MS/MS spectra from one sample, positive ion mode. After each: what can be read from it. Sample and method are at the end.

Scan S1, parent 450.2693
107.0838:7% | 125.0715:7% | 125.0957:27% (C8H13O+) | 127.1140:7% | 163.1219:8% | 171.1019:27% (C9H15O3+) | 172.1055:9% | 181.1248:9% | 189.1121:22% (C9H17O4+) | 217.1503:7% | 227.0179:8% (C9H7O7+) | 227.1290:92% (C12H19O4+) | 228.1342:15% | 229.1285:7% | 245.1390:50% (C12H21O5+) | 246.1472:8% (C15H20NO2+) | 247.1467:11% (C19H19+) | 258.1694:7% (C13H24NO4+ loss of C8H16O5) | 261.1035:7% | 299.0917:7% | 305.1298:7% | 397.2239:30% (C21H33O7+ loss of 2 H2O + NH3) | 413.2458:7% | 415.2319:100% (C21H35O8+ loss of H2O + NH3) | 416.2352:22% | 433.2393:13% | 435.1480:7% | 441.2069:8%
Interpretation: Tentative composition C21H40NO9+. Observed at 4.5 min.

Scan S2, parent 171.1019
83.0082:7% | 83.0480:29% (C5H7O+ loss of C4H8O2) | 93.0654:32% | 95.0492:31% (C6H7O+ loss of C3H8O2) | 99.0046:11% | 99.0413:24% | 101.0233:61% (C4H5O3+ loss of C5H10) | 107.0852:57% (C8H11+ loss of CH2O2 + H2O) | 108.0919:26% | 111.0452:75% (C6H7O2+ loss of C3H8O) | 112.0815:20% | 119.0606:24% | 125.0938:44% | 126.1031:34% | 143.1068:30% (C8H15O2+ loss of CO) | 155.0885:20% | 171.1014:100% (precursor)
Interpretation: The ion is C9H15O3+. Observed at 4.2 min.
Chance of each structure for C9H14O3 [M+H]+: 9% 5-methyl-3-(2-oxobutyl)-dihydrofuran-2-one, CCC(=O)CC1CC(C)OC1=O | 7% 3-(1-Hydroxy-2-methylproyl)-4-methyl-2(5H)-furanone, CC1=C(C(O)C(C)C)C(=O)OC1 | 4% 2,3-dihydroxy-4-propan-2-ylcyclohex-2-en-1-one, CC(C)C1CCC(=O)C(O)=C1O | 80% something else

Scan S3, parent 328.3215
91.0531:3% (C7H7+) | 104.0694:16% (C4H10NO2+) | 132.0723:2% | 235.0493:3% | 269.2125:3% | 280.3003:4% (C19H38N+ loss of CH4O2) | 281.3092:2% | 282.3008:3% | 283.6920:3% | 290.2813:3% | 292.2998:5% (C20H38N+ loss of 2 H2O) | 295.2231:4% | 300.3705:4% | 310.2070:2% | 310.3102:62% (C20H40NO+ loss of H2O) | 310.3611:3% | 310.7289:2% | 310.7534:2% | 311.0724:3% | 311.2034:2% | 311.3130:12% | 312.3204:3% | 319.7148:3% | 325.8435:2% | 328.3204:100% (precursor)
Interpretation: The ion is C20H42NO2+. Observed at 6.3 min.
Chance of each structure for C20H41NO2 [M+H]+: 14% N,N-Dimethylsphingosine, CCCCCCCCCCCCCC=CC(O)C(CO)N(C)C | 8% 2-(methylamino)nonadec-4-ene-1,3-diol, CCCCCCCCCCCCCCC=CC(O)C(CO)NC | 4% 2-(ethylamino)octadec-4-ene-1,3-diol, CCCCCCCCCCCCCC=CC(O)C(CO)NCC | 74% something else

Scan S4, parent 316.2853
93.0692:8% (C7H9+) | 94.0634:4% | 95.0850:6% (C7H11+) | 97.1015:3% | 135.0591:3% | 137.1289:4% | 197.1940:5% | 214.2202:4% | 248.2389:4% (C17H30N+ loss of CH8O3) | 250.2527:9% (C17H32N+ loss of CH6O3) | 251.2555:5% | 260.2375:6% | 261.2388:3% | 262.2480:7% | 262.2873:4% | 263.2347:3% | 268.2659:3% | 278.2468:6% | 280.2638:100% (C18H34NO+ loss of 2 H2O) | 281.2669:23% | 286.7304:3% | 287.9908:3% | 298.2752:29% (C18H36NO2+ loss of H2O) | 299.2780:12% | 310.2561:3% | 316.2856:21% (precursor)
Interpretation: Ion C18H38NO3+, likely [M+H]+ of C18H37NO3; structure open. Observed at 5.0 min.

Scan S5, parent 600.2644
142.1332:3% | 159.0799:3% (C11H11O+) | 167.0691:5% (C9H11O3+) | 171.0851:3% | 176.1114:3% | 187.0754:5% (C12H11O2+) | 189.0901:3% (C12H13O2+) | 201.0918:5% (C13H13O2+) | 219.1044:6% | 221.1118:5% | 233.1180:7% (C14H17O3+) | 237.1098:4% | 242.9874:4% | 246.8577:3% | 249.1127:100% (C14H17O4+) | 250.1154:14% | 251.1246:9% | 252.1255:3% | 266.1127:3% | 267.0605:3% | 267.1228:40% (C14H19O5+) | 268.1281:10% | 355.1749:4% | 369.2266:5% | 411.1621:3% | 430.6890:3% | 515.1522:4% | 549.6927:4%
Interpretation: Formula C28H38O13, ion [M+NH4]+. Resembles Lyoniresinol 9'-glucoside (COc1c(O)c(OC)cc2c1C(c1cc(OC)c(O)c(OC)c1)C(COC1OC(CO)C(O)C(O)C1O)C(CO)C2) but not peak for peak; possibly an isomer. Ambiguous: COc1cc(C2c3cc(OC)c(OC4OC(CO)C(O)C(O)C4O)c(OC)c3CC(CO)C2CO)cc(OC)c1O fits too. Class: Lignans, neolignans and related compounds > Lignan glycosides. Observed at 2.8 min.

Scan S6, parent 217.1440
85.0656:4% (C5H9O+ loss of C6H12O3) | 88.9258:4% | 93.0710:6% (C7H9+ loss of C4H12O4) | 97.1026:11% | 99.0797:4% (C6H11O+ loss of C5H10O3) | 107.0853:8% (C8H11+ loss of C3H10O4) | 118.8437:1% | 123.0808:4% (C8H11O+ loss of C3H10O3) | 124.9915:5% | 125.0961:26% (C8H13O+ loss of C3H8O3) | 135.0814:5% (C9H11O+ loss of C2H10O3) | 143.0995:3% | 153.0916:17% (C9H13O2+ loss of C2H8O2) | 153.1264:3% (C10H17O+ loss of CH2O2 + H2O) | 155.1131:3% | 156.1373:3% | 171.1041:5% | 171.1371:5% (C10H19O2+ loss of CH2O2) | 173.1194:4% | 188.0032:3% | 189.1127:12% (C9H17O4+ loss of C2H4) | 195.0821:6% | 198.1063:5% | 198.9831:3% | 199.1326:17% (C11H19O3+ loss of H2O) | 200.1382:7% | 201.1510:3% | 217.1438:100% (precursor)
Interpretation: The ion is C11H21O4+. Observed at 4.5 min.

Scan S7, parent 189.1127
79.9433:1% | 83.0507:2% | 83.0845:5% (C6H11+ loss of C3H6O4) | 84.0893:2% | 91.0549:2% | 97.1009:17% (C7H13+ loss of C2H4O4) | 99.0862:1% | 101.0544:1% | 101.0954:1% | 107.0832:3% | 111.9088:1% | 125.0965:30% (C8H13O+ loss of CH2O2 + H2O) | 126.0446:2% | 126.0996:1% | 135.0809:1% (C9H11O+ loss of 3 H2O) | 137.0996:1% | 143.1057:4% (C8H15O2+ loss of CH2O2) | 148.9778:1% | 153.0908:1% (C9H13O2+ loss of 2 H2O) | 155.1056:2% | 162.1205:1% | 165.1180:1% | 169.1043:2% | 171.0613:2% | 171.0700:1% | 171.1021:32% (C9H15O3+ loss of H2O) | 172.1055:4% | 189.1134:100% (precursor)
Interpretation: [M+H]+, C9H16O4, O=C(O)CCCCCCCC(=O)O, Azelaic acid [level 2] Shorthand FA 9:1;O2. Observed at 3.2 min.

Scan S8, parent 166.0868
76.9345:3% | 95.0899:7% | 100.8726:3% | 105.0317:5% | 116.1308:7% | 119.0948:7% | 120.0146:6% | 120.0364:4% | 120.0813:100% (C8H10N+ loss of CH2O2) | 120.9879:6% | 121.0830:6% | 122.0024:4% | 125.9847:8% | 130.9642:5% | 132.0745:4% | 135.1005:5% | 139.9823:8% | 147.9750:5% | 149.0604:6% (C9H9O2+ loss of NH3) | 149.0943:6% | 166.0867:59% (precursor)
Interpretation: Ion C9H12NO2+, likely [M+H]+ of C9H11NO2; structure open. Observed at 0.8 min.
Chance of each structure: 17% Cinnamic acid, O=C(O)C=Cc1ccccc1 as [M+NH4]+ | 8% Phenylalanine, NC(Cc1ccccc1)C(=O)O as [M+H]+ | 75% something else

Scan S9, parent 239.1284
89.0591:7% (C4H9O2+ loss of C9H10O2) | 105.0327:49% (C7H5O+ loss of C6H14O3) | 106.0346:8% | 117.0906:15% (C6H13O2+ loss of C7H6O2) | 119.0932:6% | 163.0760:100% (C10H11O2+ loss of C3H8O2) | 164.0803:27% | 174.0914:8% | 179.0735:6% | 205.0866:6% (C12H13O3+ loss of CH6O) | 228.1128:9% | 229.1077:5%
Interpretation: Ion C13H19O4+, likely [M+H]+ of C13H18O4; structure open. Class: Benzene and substituted derivatives. Observed at 4.1 min.
Chance of each structure for C13H18O4 [M+H]+: 30% 1-(2-hydroxypropoxy)propan-2-yl benzoate, CC(O)COCC(C)OC(=O)c1ccccc1 | 12% 3-(3-hydroxypropoxy)propyl benzoate, O=C(OCCCOCCCO)c1ccccc1 | 6% 2-(2-hydroxypropoxy)propyl benzoate, CC(O)COC(C)COC(=O)c1ccccc1 | 6% 1-(1-hydroxypropan-2-yloxy)propan-2-yl benzoate, CC(CO)OCC(C)OC(=O)c1ccccc1 | 3% 2-(1-hydroxypropan-2-yloxy)propyl benzoate, CC(CO)OC(C)COC(=O)c1ccccc1 | 43% something else

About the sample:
Species named by the depositors: Homo sapiens
Instrument: maXis
Preparation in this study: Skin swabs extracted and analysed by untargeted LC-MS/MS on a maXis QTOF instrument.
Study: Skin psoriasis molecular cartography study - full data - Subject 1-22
Tags: Skin, Psoriasis
Repository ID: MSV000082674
